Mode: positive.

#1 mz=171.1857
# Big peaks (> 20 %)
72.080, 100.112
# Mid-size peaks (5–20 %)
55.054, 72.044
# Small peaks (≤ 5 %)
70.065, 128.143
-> Likely formula C10H22N2 ([M+H]+, ion C10H23N2+). (p = 0.87). RT 18.2 min.
Peak formulas, by exact mass: 128.143 C8H18N+ (loss of C2H5N); 100.112 C6H14N+ (loss of C4H9N); 72.080 C4H10N+ (loss of C6H13N); 55.054 C4H7+

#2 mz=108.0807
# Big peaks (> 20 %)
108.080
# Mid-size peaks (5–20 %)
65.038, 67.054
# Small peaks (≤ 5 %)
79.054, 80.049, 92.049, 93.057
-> The ion is C7H10N+. Class: Pyridines and derivatives. (p = 1.00). RT 18.1 min.
Peak formulas, by exact mass: 108.080 precursor; 93.057 C6H7N+•; 92.049 C6H6N+ (loss of CH4); 80.049 C5H6N+ (loss of C2H4); 79.054 C6H7+ (loss of CH3N); 67.054 C5H7+ (loss of C2H3N); 65.038 C5H5+ (loss of C2H5N)

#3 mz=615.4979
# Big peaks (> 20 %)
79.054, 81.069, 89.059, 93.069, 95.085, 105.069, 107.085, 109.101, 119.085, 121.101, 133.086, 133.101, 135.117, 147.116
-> Level 3: related to DG 36:6, with +H2 (+2.0157 Da). Ion C39H67O5+, neutral C39H66O5. Probably two more hydrogens (a reduced form); the site is not known. The formula is firmer than the structure. RT 17.9 min.
Peak formulas, by exact mass: 147.116 C11H15+; 135.117 C10H15+; 133.101 C10H13+; 121.101 C9H13+; 119.085 C9H11+; 109.101 C8H13+; 107.085 C8H11+; 105.069 C8H9+; 95.085 C7H11+; 93.069 C7H9+; 81.069 C6H9+; 79.054 C6H7+

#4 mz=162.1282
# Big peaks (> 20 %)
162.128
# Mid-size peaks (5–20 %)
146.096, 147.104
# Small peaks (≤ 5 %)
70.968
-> The ion is C11H16N+. (p = 1.00). RT 18.2 min.
Structure candidates, most likely first: N-Methylephedrine, CC(C(O)c1ccccc1)N(C)C as [M+H-H2O]+: 0.27; 2,5-dimethyl-5,6,7,8-tetrahydroquinoline, Cc1ccc2c(n1)CCCC2C as [M+H]+: 0.03; not listed: 0.70
Peak formulas, by exact mass: 162.128 precursor; 147.104 C10H13N+•; 146.096 C10H12N+ (loss of CH4)

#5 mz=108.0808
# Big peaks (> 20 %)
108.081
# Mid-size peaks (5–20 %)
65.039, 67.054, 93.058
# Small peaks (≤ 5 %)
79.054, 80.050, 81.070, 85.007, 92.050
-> The ion is C7H10N+. Class: Pyridines and derivatives. (p = 1.00). RT 18.5 min.
Peak formulas, by exact mass: 108.081 precursor; 93.058 C6H7N+•; 92.050 C6H6N+ (loss of CH4); 81.070 C6H9+ (loss of HCN); 80.050 C5H6N+ (loss of C2H4); 79.054 C6H7+ (loss of CH3N); 67.054 C5H7+ (loss of C2H3N); 65.039 C5H5+ (loss of C2H5N)

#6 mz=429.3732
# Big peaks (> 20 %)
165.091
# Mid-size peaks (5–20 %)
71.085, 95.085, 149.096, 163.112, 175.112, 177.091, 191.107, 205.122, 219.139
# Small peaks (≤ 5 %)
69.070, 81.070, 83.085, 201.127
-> The ion is C29H49O2+. Class: Prenol lipids. (p = 0.98). RT 18.0 min.
Structure candidates for C29H48O2 [M+H]+, most likely first: Cc1c(C)c2c(c(C)c1O)CCC(C)(C=CCC(C)CCCC(C)CCCC(C)C)O2: 0.26; not listed: 0.74
Peak formulas, by exact mass: 205.122 C13H17O2+; 201.127 C14H17O+; 191.107 C12H15O2+; 177.091 C11H13O2+; 175.112 C12H15O+; 165.091 C10H13O2+; 163.112 C11H15O+; 149.096 C10H13O+; 95.085 C7H11+; 81.070 C6H9+; 71.085 C5H11+

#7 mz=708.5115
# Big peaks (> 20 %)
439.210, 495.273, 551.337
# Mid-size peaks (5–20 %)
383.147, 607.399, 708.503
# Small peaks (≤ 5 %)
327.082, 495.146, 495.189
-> No annotation. RT 18.4 min.

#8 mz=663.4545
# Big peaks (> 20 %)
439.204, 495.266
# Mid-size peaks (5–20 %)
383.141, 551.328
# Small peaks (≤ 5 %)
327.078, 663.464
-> No annotation. RT 17.9 min.

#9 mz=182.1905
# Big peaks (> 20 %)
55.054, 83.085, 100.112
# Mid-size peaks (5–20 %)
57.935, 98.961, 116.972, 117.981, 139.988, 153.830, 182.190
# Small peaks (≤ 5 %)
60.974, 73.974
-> The ion is C12H24N+. Class: Organonitrogen compounds. (p = 1.00). RT 18.2 min.
Peak formulas, by exact mass: 182.190 precursor; 100.112 C6H14N+ (loss of C6H10); 83.085 C6H11+ (loss of C6H13N); 55.054 C4H7+

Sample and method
Sample origin: Piper arboreum
Preparation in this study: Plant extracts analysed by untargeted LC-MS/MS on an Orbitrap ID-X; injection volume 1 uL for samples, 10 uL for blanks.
Run details: method: Orbitrap ID-X, LC-MS/MS
Study: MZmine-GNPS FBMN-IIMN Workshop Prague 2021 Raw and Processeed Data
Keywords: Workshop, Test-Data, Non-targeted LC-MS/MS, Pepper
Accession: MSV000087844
